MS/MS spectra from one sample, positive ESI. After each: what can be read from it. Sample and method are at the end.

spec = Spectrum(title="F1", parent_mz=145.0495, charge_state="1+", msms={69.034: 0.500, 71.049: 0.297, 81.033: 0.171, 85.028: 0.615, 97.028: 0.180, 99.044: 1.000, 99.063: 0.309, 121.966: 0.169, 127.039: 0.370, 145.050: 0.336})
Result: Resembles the [M+H-H2O]+ spectrum of Monomethyl glutaric acid (COC(=O)CCCC(=O)O, m/z 129.0546); the precursor differs by +O. 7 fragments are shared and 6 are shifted. That gives C6H9O4+. Suggests an extra oxygen (hydroxylated or oxidized form). The link is tentative. RT = 399 s.
Peaks:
145.050 C6H9O4+ (precursor)
127.039 C6H7O3+ loss of H2O
99.044 C5H7O2+ loss of CH2O2
97.028 C5H5O2+ loss of CH4O2
85.028 C4H5O2+ loss of C2H4O2
81.033 C5H5O+ loss of CH2O2 + H2O
71.049 C4H7O+ loss of C2H2O3
69.034 C4H5O+ loss of C2H4O3

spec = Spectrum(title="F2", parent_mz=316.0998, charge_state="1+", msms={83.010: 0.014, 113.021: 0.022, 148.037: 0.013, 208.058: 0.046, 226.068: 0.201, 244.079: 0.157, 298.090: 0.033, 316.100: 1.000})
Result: N-Acetylmuramic Acid, C11H19NO8, [M+Na]+, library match (level 2). SMILES C1(NC(C)=O)C(O)OC(CO)C(O)C1OC(C)C(=O)O Regioisomers cannot be ruled out by MS2. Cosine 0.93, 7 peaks. RT = 401 s.
Peaks:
316.100 C11H19NNaO8+ (precursor)
298.090 C11H17NNaO7+ loss of H2O
244.079 C8H15NNaO6+ loss of C3H4O2
226.068 C8H13NNaO5+ loss of C3H6O3
208.058 C8H11NNaO4+
148.037 C6H7NNaO2+
113.021 C3H6NaO3+
83.010 C2H4NaO2+

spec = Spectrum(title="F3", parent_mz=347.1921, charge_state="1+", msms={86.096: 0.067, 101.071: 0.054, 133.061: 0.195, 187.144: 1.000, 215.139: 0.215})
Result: C14H27N4O6+; most likely C14H26N4O6 as [M+H]+. No structure assigned. Class: Polypeptides. Estimated probability 0.98. RT = 401 s.
Chance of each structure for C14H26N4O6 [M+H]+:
Thr-Leu-Asn, CC(C)CC(NC(=O)C(N)C(C)O)C(=O)NC(CC(N)=O)C(=O)O: 12%
Thr-Ile-Asn, CCC(C)C(NC(=O)C(N)C(C)O)C(=O)NC(CC(N)=O)C(=O)O: 3%
not listed: 85%
Peaks:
215.139 C10H19N2O3+
187.144 C9H19N2O2+
133.061 C4H9N2O3+
101.071 C4H9N2O+
86.096 C5H12N+

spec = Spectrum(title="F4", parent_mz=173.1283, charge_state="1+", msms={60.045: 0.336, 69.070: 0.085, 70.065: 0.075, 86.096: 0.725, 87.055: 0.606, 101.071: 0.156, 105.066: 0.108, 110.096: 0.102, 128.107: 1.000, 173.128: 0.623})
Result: Ion formula C8H17N2O2+; adduct and structure open. Estimated probability 1.00. RT = 404 s.
Peaks:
173.128 C8H17N2O2+ (precursor)
128.107 C7H14NO+ loss of CH3NO
110.096 C7H12N+ loss of CH5NO2
105.066 C3H9N2O2+ loss of C5H8
101.071 C4H9N2O+ loss of C4H8O
87.055 C3H7N2O+ loss of C5H10O
86.096 C5H12N+ loss of C3H5NO2
70.065 C4H8N+
69.070 C5H9+
60.045 C2H6NO+

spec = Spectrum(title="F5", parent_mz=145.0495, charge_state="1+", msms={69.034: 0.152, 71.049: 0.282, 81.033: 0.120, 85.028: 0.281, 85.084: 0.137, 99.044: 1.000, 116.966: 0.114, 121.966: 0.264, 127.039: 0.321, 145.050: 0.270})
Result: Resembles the [M+H-H2O]+ spectrum of Monomethyl glutaric acid (COC(=O)CCCC(=O)O, m/z 129.0546); the precursor differs by +O. 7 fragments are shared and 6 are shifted. Ion formula C6H9O4+. The link is tentative. RT = 406 s.
Peaks:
145.050 C6H9O4+ (precursor)
127.039 C6H7O3+ loss of H2O
99.044 C5H7O2+ loss of CH2O2
85.028 C4H5O2+ loss of C2H4O2
81.033 C5H5O+ loss of CH2O2 + H2O
71.049 C4H7O+ loss of C2H2O3
69.034 C4H5O+ loss of C2H4O3

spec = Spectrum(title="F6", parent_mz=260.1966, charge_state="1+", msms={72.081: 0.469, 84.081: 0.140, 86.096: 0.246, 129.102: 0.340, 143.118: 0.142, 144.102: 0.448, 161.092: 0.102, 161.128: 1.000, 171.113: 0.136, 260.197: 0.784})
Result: Ion formula C12H26N3O3+; adduct and structure open. Estimated probability 1.00. RT = 408 s.
Peaks:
260.197 C12H26N3O3+ (precursor)
171.113 C8H15N2O2+ loss of C4H11NO
161.128 C7H17N2O2+ loss of C5H9NO
161.092 C6H13N2O3+ loss of C6H13N
144.102 C7H14NO2+
143.118 C7H15N2O+
129.102 C6H13N2O+
86.096 C5H12N+
84.081 C5H10N+
72.081 C4H10N+

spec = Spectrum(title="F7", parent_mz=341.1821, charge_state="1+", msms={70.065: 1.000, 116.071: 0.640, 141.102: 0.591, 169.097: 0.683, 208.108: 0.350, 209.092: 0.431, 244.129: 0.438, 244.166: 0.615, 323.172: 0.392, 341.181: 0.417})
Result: C15H25N4O5+; most likely C15H24N4O5 as [M+H]+. No structure assigned. Estimated probability 0.96. RT = 409 s.
Chance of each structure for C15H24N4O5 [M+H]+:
CC(N)C(=O)N1CCCC1C(=O)NCC(=O)N1CCCC1C(=O)O: 22%
CC(NC(=O)C1CCCN1)C(=O)NCC(=O)N1CCCC1C(=O)O (in silico): 3%
not listed: 75%
Peaks:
341.181 C15H25N4O5+ (precursor)
323.172 C15H23N4O4+ loss of H2O
244.166 C11H22N3O3+ loss of C4H3NO2
244.129 C10H18N3O4+ loss of C5H7NO
209.092 C10H13N2O3+
208.108 C10H14N3O2+
169.097 C8H13N2O2+
141.102 C7H13N2O+
116.071 C5H10NO2+
70.065 C4H8N+

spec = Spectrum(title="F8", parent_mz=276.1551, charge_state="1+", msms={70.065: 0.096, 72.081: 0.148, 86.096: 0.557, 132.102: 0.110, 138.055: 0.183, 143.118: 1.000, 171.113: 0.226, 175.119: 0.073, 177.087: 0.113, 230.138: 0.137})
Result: C11H22N3O5+; most likely C11H21N3O5 as [M+H]+. No structure assigned. Class: Polypeptides. Estimated probability 0.98. RT = 411 s.
Peaks:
177.087 C6H13N2O4+ loss of C5H9NO
171.113 C8H15N2O2+
143.118 C7H15N2O+
138.055 C7H8NO2+
132.102 C6H14NO2+
86.096 C5H12N+
72.081 C4H10N+
70.065 C4H8N+

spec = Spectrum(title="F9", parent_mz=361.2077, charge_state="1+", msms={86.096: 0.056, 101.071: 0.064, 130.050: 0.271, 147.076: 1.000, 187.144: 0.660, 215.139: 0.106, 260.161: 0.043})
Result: C15H29N4O6+; most likely C15H28N4O6 as [M+H]+. No structure assigned. Estimated probability 1.00. RT = 416 s.
Peaks:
260.161 C11H22N3O4+
215.139 C10H19N2O3+
187.144 C9H19N2O2+
147.076 C5H11N2O3+
130.050 C5H8NO3+
101.071 C4H9N2O+
86.096 C5H12N+

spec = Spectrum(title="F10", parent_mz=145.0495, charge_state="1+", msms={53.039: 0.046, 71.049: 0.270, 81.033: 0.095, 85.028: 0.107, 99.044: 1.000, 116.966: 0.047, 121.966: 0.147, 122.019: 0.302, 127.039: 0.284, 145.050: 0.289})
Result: Ion formula C6H9O4+; adduct and structure open. Estimated probability 1.00. RT = 418 s.
Peaks:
145.050 C6H9O4+ (precursor)
127.039 C6H7O3+ loss of H2O
99.044 C5H7O2+ loss of CH2O2
85.028 C4H5O2+ loss of C2H4O2
81.033 C5H5O+ loss of CH2O2 + H2O
71.049 C4H7O+ loss of C2H2O3
53.039 C4H5+ loss of C2H4O4

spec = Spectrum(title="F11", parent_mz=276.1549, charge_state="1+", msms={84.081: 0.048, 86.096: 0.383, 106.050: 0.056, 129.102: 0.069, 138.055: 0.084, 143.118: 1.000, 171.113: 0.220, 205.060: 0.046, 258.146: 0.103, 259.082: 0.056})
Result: C11H22N3O5+; most likely C11H21N3O5 as [M+H]+. No structure assigned. Estimated probability 0.92. RT = 419 s.
Chance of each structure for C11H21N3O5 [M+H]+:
Gly-Leu-Ser, CC(C)CC(NC(=O)CN)C(=O)NC(CO)C(=O)O: 15%
not listed: 85%
Peaks:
258.146 C11H20N3O4+ loss of H2O
171.113 C8H15N2O2+
143.118 C7H15N2O+
138.055 C7H8NO2+
129.102 C6H13N2O+
106.050 C3H8NO3+
86.096 C5H12N+
84.081 C5H10N+

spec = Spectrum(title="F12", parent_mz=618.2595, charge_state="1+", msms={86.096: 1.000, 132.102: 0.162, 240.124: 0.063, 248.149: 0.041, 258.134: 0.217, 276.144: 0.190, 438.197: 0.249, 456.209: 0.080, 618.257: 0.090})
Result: C24H44NO17+; most likely C24H43NO17 as [M+H]+. No structure assigned. Estimated probability 0.98. RT = 421 s.
Peaks:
618.257 C24H44NO17+ (precursor)
456.209 C18H34NO12+
438.197 C18H32NO11+
276.144 C12H22NO6+
258.134 C12H20NO5+
248.149 C11H22NO5+
240.124 C12H18NO4+
132.102 C6H14NO2+
86.096 C5H12N+

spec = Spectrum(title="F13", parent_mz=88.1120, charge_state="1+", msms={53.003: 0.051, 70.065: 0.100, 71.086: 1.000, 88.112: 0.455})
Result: Ion formula C5H14N+; adduct and structure open. Class: Organonitrogen compounds. Estimated probability 0.93. RT = 421 s.
Peaks:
88.112 C5H14N+ (precursor)
71.086 C5H11+ loss of NH3

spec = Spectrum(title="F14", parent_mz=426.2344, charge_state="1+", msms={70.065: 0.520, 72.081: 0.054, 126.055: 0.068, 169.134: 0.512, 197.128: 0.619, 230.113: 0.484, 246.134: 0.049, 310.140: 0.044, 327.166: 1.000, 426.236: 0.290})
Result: C19H32N5O6+; most likely C19H31N5O6 as [M+H]+. No structure assigned. Class: Peptidomimetics. Estimated probability 0.92. RT = 424 s.
Chance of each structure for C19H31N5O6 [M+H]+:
CC(C)C(N)C(=O)N1CCCC1C(=O)N1CCCC1C(=O)NC(CC(N)=O)C(=O)O (in silico): 16%
not listed: 84%
Peaks:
426.236 C19H32N5O6+ (precursor)
327.166 C14H23N4O5+ loss of C5H9NO
310.140 C14H20N3O5+
230.113 C9H16N3O4+
197.128 C10H17N2O2+
169.134 C9H17N2O+
126.055 C6H8NO2+
72.081 C4H10N+
70.065 C4H8N+

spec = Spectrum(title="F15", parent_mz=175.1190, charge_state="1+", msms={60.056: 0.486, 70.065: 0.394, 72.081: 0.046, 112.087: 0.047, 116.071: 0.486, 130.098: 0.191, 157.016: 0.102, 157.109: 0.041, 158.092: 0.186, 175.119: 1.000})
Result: Neutral formula C6H14N4O2 ([M+H]+); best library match Arginine, SMILES C(CCC(N)C(=O)O)NC(=N)N. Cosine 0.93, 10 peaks. RT = 426 s.
Peaks:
175.119 C6H15N4O2+ (precursor)
158.092 C6H12N3O2+ loss of NH3
157.109 C6H13N4O+ loss of H2O
130.098 C5H12N3O+ loss of CH3NO
116.071 C5H10NO2+ from *CCCC(N)C(=O)O
112.087 C5H10N3+ loss of CH5NO2
72.081 C4H10N+
70.065 C4H8N+

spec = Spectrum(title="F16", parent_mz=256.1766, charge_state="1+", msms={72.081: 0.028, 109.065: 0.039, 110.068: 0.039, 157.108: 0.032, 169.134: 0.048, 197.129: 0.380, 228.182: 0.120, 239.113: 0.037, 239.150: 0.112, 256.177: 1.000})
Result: C11H22N5O2+; most likely C11H21N5O2 as [M+H]+. No structure assigned. Estimated probability 0.88. RT = 427 s.
Chance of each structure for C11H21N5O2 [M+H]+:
CC(C)C1NC(=O)C(CCCNC(=N)N)NC1=O (in silico): 15%
not listed: 85%
Peaks:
256.177 C11H22N5O2+ (precursor)
239.150 C11H19N4O2+ loss of NH3
228.182 C10H22N5O+ loss of CO
197.129 C10H17N2O2+ loss of CH5N3
169.134 C9H17N2O+ loss of C2H5N3O
157.108 C6H13N4O+ loss of C5H9NO
109.065 C7H9O+
72.081 C4H10N+

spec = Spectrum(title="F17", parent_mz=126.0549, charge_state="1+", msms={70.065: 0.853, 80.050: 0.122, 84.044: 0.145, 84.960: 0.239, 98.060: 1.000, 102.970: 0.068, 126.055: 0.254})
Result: Ion formula C6H8NO2+; adduct and structure open. Estimated probability 0.99. RT = 427 s.
Peaks:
126.055 C6H8NO2+ (precursor)
98.060 C5H8NO+ loss of CO
84.044 C4H6NO+ loss of C2H2O
80.050 C5H6N+ loss of CH2O2
70.065 C4H8N+ loss of C2O2

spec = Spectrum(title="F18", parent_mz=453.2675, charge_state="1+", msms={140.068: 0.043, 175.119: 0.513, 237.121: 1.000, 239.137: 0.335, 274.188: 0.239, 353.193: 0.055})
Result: No confident match or formula. RT = 428 s

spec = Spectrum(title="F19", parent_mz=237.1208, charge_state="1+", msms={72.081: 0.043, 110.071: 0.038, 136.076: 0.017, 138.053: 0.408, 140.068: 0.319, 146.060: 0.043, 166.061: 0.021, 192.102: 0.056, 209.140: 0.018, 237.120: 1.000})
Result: C10H18N2NaO3+; most likely C10H18N2O3 as [M+Na]+. No structure assigned. Estimated probability 0.97. RT = 429 s.
Chance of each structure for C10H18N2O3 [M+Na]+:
H-Pro-Val-OH, CC(C)C(NC(=O)C1CCCN1)C(=O)O: 10%
Valylproline, CC(C)C(N)C(=O)N1CCCC1C(=O)O: 9%
not listed: 81%
Peaks:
237.120 C10H18N2NaO3+ (precursor)
146.060 C9H8NO+ loss of CH10NNaO2
140.068 C5H11NNaO2+ loss of C5H7NO
138.053 C5H9NNaO2+ loss of C5H9NO
136.076 C8H10NO+
72.081 C4H10N+

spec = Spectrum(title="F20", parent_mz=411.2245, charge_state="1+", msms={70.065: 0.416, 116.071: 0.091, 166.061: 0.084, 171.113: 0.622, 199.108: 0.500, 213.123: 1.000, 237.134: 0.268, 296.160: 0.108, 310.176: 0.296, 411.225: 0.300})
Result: C19H31N4O6+; most likely C19H30N4O6 as [M+H]+. No structure assigned. Estimated probability 0.97. RT = 429 s.
Chance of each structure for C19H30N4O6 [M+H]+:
CC(O)C(N)C(=O)N1CCCC1C(=O)N1CCCC1C(=O)N1CCCC1C(=O)O (in silico): 22%
not listed: 78%
Peaks:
411.225 C19H31N4O6+ (precursor)
310.176 C15H24N3O4+
296.160 C14H22N3O4+
237.134 C11H17N4O2+
213.123 C10H17N2O3+
199.108 C9H15N2O3+
171.113 C8H15N2O2+
166.061 C7H8N3O2+
116.071 C5H10NO2+
70.065 C4H8N+

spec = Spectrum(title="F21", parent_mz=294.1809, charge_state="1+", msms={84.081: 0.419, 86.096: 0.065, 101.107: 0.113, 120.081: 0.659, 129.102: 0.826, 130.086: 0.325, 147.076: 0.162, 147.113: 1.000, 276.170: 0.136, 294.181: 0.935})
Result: Ion formula C15H24N3O3+; adduct and structure open. Class: Carboxylic acids and derivatives. Estimated probability 1.00. RT = 432 s.
Peaks:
294.181 C15H24N3O3+ (precursor)
276.170 C15H22N3O2+ loss of H2O
147.113 C6H15N2O2+
147.076 C5H11N2O3+
130.086 C6H12NO2+
129.102 C6H13N2O+
120.081 C8H10N+
101.107 C5H13N2+
86.096 C5H12N+
84.081 C5H10N+

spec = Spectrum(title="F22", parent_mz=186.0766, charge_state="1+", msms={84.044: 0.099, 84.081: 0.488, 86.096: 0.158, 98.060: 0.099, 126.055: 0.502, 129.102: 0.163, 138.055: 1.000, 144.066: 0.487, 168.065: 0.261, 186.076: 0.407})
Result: Ion formula C8H12NO4+; adduct and structure open. Estimated probability 1.00. RT = 432 s.
Peaks:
186.076 C8H12NO4+ (precursor)
168.065 C8H10NO3+ loss of H2O
144.066 C6H10NO3+ loss of C2H2O
138.055 C7H8NO2+ loss of CH4O2
126.055 C6H8NO2+ loss of C2H4O2
98.060 C5H8NO+ loss of C3H4O3
86.096 C5H12N+ loss of C3O4
84.081 C5H10N+
84.044 C4H6NO+

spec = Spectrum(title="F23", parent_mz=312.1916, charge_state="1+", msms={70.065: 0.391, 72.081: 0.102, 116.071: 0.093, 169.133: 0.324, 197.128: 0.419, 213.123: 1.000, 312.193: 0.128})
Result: [M+H]+, C15H25N3O4, CC(C)C(N)C(=O)N1CCCC1C(=O)N1CCCC1C(=O)O, Val-pro-pro [level 2]. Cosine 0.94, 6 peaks. RT = 434 s.
Peaks:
312.193 C15H26N3O4+ (precursor)
213.123 C10H17N2O3+ from *N1CCCC1C(=O)N1CCCC1C(=O)O
197.128 C10H17N2O2+ from *C(=O)C1CCCN1C(=O)C(N)C(C)C
169.133 C9H17N2O+ from *C1CCCN1C(=O)C(N)C(C)C
116.071 C5H10NO2+ from *N1CCCC1C(=O)O
72.081 C4H10N+ valine immonium
70.065 C4H8N+ pyrrolinium (proline/pyrrolidine immonium)

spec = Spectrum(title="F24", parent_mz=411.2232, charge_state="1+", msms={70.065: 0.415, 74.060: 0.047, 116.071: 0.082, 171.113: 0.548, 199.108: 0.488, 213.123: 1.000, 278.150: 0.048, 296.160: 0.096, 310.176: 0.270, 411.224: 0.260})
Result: C19H31N4O6+; most likely C19H30N4O6 as [M+H]+. No structure assigned. Estimated probability 1.00. RT = 436 s.
Chance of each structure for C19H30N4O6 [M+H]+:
CC(O)C(N)C(=O)N1CCCC1C(=O)N1CCCC1C(=O)N1CCCC1C(=O)O (in silico): 22%
not listed: 78%
Peaks:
411.224 C19H31N4O6+ (precursor)
310.176 C15H24N3O4+
296.160 C14H22N3O4+
278.150 C14H20N3O3+
213.123 C10H17N2O3+
199.108 C9H15N2O3+
171.113 C8H15N2O2+
116.071 C5H10NO2+
74.060 C3H8NO+
70.065 C4H8N+

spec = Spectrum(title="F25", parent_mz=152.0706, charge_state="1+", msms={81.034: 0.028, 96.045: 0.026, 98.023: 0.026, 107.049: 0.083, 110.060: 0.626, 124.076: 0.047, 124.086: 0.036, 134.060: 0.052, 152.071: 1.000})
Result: Ion formula C8H10NO2+; adduct and structure open. Estimated probability 1.00. RT = 436 s.
Peaks:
152.071 C8H10NO2+ (precursor)
134.060 C8H8NO+ loss of H2O
124.076 C7H10NO+ loss of CO
110.060 C6H8NO+ loss of C2H2O
107.049 C7H7O+ loss of CH3NO
98.023 C4H4NO2+ loss of C4H6
96.045 C5H6NO+ loss of C3H4O
81.034 C5H5O+ loss of C3H5NO

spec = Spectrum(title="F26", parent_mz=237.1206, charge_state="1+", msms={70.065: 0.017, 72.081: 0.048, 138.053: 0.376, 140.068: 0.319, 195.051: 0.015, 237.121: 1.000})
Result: C10H18N2NaO3+; most likely C10H18N2O3 as [M+Na]+. No structure assigned. Estimated probability 0.98. RT = 437 s.
Chance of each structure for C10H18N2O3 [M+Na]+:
H-Pro-Val-OH, CC(C)C(NC(=O)C1CCCN1)C(=O)O: 10%
Valylproline, CC(C)C(N)C(=O)N1CCCC1C(=O)O: 9%
not listed: 81%
Peaks:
237.121 C10H18N2NaO3+ (precursor)
140.068 C5H11NNaO2+ loss of C5H7NO
138.053 C5H9NNaO2+ loss of C5H9NO
72.081 C4H10N+
70.065 C4H8N+

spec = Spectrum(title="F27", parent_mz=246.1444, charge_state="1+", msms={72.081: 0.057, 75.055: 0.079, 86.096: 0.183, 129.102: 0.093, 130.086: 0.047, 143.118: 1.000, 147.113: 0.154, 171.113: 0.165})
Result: C10H20N3O4+; most likely C10H19N3O4 as [M+H]+. No structure assigned. Estimated probability 0.95. RT = 437 s.
Chance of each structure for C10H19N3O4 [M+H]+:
Gly-Leu-Gly, CC(C)CC(NC(=O)CN)C(=O)NCC(=O)O: 33%
not listed: 67%
Peaks:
171.113 C8H15N2O2+ loss of C2H5NO2
147.113 C6H15N2O2+ loss of C4H5NO2
143.118 C7H15N2O+
130.086 C6H12NO2+
129.102 C6H13N2O+
86.096 C5H12N+
75.055 C2H7N2O+
72.081 C4H10N+

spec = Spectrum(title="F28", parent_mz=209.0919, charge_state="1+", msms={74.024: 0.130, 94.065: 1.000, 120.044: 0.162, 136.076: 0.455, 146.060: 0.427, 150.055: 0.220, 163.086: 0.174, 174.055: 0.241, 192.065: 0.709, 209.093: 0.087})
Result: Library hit: Kynurenine; C10H12N2O3; [M+H]+; Nc1ccccc1C(=O)CC(N)C(=O)O. RT = 437 s.
Peaks:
209.093 C10H13N2O3+ (precursor)
192.065 C10H10NO3+ loss of NH3
174.055 C10H8NO2+ loss of H2O + NH3
163.086 C9H11N2O+ loss of CH2O2
150.055 C8H8NO2+ loss of C2H5NO
146.060 C9H8NO+ loss of CH5NO2
136.076 C8H10NO+ from *CC(=O)c1ccccc1N
120.044 C7H6NO+ from *C(=O)c1ccccc1N
94.065 C6H8N+ from *c1ccccc1N
74.024 C2H4NO2+

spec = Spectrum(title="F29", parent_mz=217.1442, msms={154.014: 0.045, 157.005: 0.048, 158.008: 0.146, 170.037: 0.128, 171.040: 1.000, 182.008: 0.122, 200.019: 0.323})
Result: No annotation. RT = 438 s

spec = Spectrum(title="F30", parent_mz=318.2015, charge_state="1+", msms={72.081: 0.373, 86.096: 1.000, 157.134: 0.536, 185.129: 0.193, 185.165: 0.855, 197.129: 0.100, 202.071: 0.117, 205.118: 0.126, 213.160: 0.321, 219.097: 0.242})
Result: C14H28N3O5+; most likely C14H27N3O5 as [M+H]+. No structure assigned. Estimated probability 0.94. RT = 440 s.
Peaks:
219.097 C8H15N2O5+ loss of C6H13N
213.160 C11H21N2O2+
205.118 C8H17N2O4+
202.071 C8H12NO5+
197.129 C10H17N2O2+
185.165 C10H21N2O+
185.129 C9H17N2O2+
157.134 C8H17N2O+
86.096 C5H12N+
72.081 C4H10N+

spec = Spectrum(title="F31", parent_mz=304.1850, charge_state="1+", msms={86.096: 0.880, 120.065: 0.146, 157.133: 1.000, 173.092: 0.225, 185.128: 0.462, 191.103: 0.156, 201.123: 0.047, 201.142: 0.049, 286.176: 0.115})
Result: C13H26N3O5+; most likely C13H25N3O5 as [M+H]+. No structure assigned. Estimated probability 0.99. RT = 442 s.
Peaks:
286.176 C13H24N3O4+ loss of H2O
201.123 C9H17N2O3+
191.103 C7H15N2O4+
185.128 C9H17N2O2+
173.092 C7H13N2O3+
157.133 C8H17N2O+
120.065 C4H10NO3+
86.096 C5H12N+

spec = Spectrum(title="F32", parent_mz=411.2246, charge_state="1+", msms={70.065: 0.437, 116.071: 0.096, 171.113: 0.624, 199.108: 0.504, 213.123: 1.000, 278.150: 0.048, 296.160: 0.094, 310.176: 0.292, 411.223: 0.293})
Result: C19H31N4O6+; most likely C19H30N4O6 as [M+H]+. No structure assigned. Estimated probability 1.00. RT = 442 s.
Chance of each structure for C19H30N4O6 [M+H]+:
CC(O)C(N)C(=O)N1CCCC1C(=O)N1CCCC1C(=O)N1CCCC1C(=O)O (in silico): 22%
not listed: 78%
Peaks:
411.223 C19H31N4O6+ (precursor)
310.176 C15H24N3O4+
296.160 C14H22N3O4+
278.150 C14H20N3O3+
213.123 C10H17N2O3+
199.108 C9H15N2O3+
171.113 C8H15N2O2+
116.071 C5H10NO2+
70.065 C4H8N+

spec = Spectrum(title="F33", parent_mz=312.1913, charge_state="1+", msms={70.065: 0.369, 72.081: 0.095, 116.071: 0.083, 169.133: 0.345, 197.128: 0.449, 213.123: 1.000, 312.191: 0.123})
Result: Neutral formula C15H25N3O4 ([M+H]+); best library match Val-pro-pro, SMILES C1CC(C(=O)O)N(C(=O)C2CCCN2C(=O)C(N)C(C)C)C1. Isomers are not excluded. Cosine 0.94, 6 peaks. RT = 443 s.
Peaks:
312.191 C15H26N3O4+ (precursor)
213.123 C10H17N2O3+ from *N1CCCC1C(=O)N1CCCC1C(=O)O
197.128 C10H17N2O2+ from *C(=O)C1CCCN1C(=O)C(N)C(C)C
169.133 C9H17N2O+ from *C1CCCN1C(=O)C(N)C(C)C
116.071 C5H10NO2+ from *N1CCCC1C(=O)O
72.081 C4H10N+ valine immonium
70.065 C4H8N+ pyrrolinium (proline/pyrrolidine immonium)

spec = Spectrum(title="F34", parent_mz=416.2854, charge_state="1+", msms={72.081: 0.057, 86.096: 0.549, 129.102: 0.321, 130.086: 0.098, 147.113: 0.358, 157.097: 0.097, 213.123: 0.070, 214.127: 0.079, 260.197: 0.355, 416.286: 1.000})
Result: C19H38N5O5+; most likely C19H37N5O5 as [M+H]+. No structure assigned. Estimated probability 0.97. RT = 444 s.
Peaks:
416.286 C19H38N5O5+ (precursor)
260.197 C12H26N3O3+
213.123 C10H17N2O3+
157.097 C7H13N2O2+
147.113 C6H15N2O2+
130.086 C6H12NO2+
129.102 C6H13N2O+
86.096 C5H12N+
72.081 C4H10N+

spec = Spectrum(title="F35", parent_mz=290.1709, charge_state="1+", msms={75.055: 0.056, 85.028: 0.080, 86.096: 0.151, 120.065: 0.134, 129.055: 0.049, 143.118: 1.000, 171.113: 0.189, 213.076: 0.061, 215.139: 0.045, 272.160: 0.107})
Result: C12H24N3O5+; most likely C12H23N3O5 as [M+H]+. No structure assigned. Estimated probability 0.99. RT = 445 s.
Chance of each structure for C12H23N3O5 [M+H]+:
Gly-Ile-Thr, CCC(C)C(NC(=O)CN)C(=O)NC(C(=O)O)C(C)O: 8%
Gly-Leu-Thr, CC(C)CC(NC(=O)CN)C(=O)NC(C(=O)O)C(C)O: 4%
not listed: 88%
Peaks:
272.160 C12H22N3O4+ loss of H2O
215.139 C10H19N2O3+ loss of C2H5NO2
171.113 C8H15N2O2+
143.118 C7H15N2O+
129.055 C6H9O3+
120.065 C4H10NO3+
86.096 C5H12N+
85.028 C4H5O2+
75.055 C2H7N2O+

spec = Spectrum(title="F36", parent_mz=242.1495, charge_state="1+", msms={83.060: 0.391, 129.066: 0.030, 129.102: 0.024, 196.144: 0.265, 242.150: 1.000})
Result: C11H20N3O3+; most likely C11H19N3O3 as [M+H]+. No structure assigned. Estimated probability 0.88. RT = 446 s.
Chance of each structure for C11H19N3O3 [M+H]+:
CCC(C)C(NC(=O)C1CCC(N)=N1)C(=O)O (in silico): 10%
CC(C)CC(NC(=O)C1CCC(N)=N1)C(=O)O (in silico): 9%
not listed: 81%
Peaks:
242.150 C11H20N3O3+ (precursor)
196.144 C10H18N3O+ loss of CH2O2
129.102 C6H13N2O+
129.066 C5H9N2O2+
83.060 C4H7N2+

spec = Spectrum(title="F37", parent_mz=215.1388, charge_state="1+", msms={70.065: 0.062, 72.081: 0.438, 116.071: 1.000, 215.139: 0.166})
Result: Ion formula C10H19N2O3+; adduct and structure open. Class: Carboxylic acids and derivatives. May be an in-source fragment. Estimated probability 1.00. RT = 447 s.
Peaks:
215.139 C10H19N2O3+ (precursor)
116.071 C5H10NO2+ loss of C5H9NO
72.081 C4H10N+
70.065 C4H8N+

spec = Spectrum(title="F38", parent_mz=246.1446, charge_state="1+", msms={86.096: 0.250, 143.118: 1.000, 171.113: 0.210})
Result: C10H20N3O4+; most likely C10H19N3O4 as [M+H]+. No structure assigned. Estimated probability 0.99. RT = 447 s.
Chance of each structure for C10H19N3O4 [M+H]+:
Gly-Leu-Gly, CC(C)CC(NC(=O)CN)C(=O)NCC(=O)O: 33%
not listed: 67%
Peaks:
171.113 C8H15N2O2+ loss of C2H5NO2
143.118 C7H15N2O+
86.096 C5H12N+

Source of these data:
Species: Homo sapiens
Material: vaginal fluid
Method: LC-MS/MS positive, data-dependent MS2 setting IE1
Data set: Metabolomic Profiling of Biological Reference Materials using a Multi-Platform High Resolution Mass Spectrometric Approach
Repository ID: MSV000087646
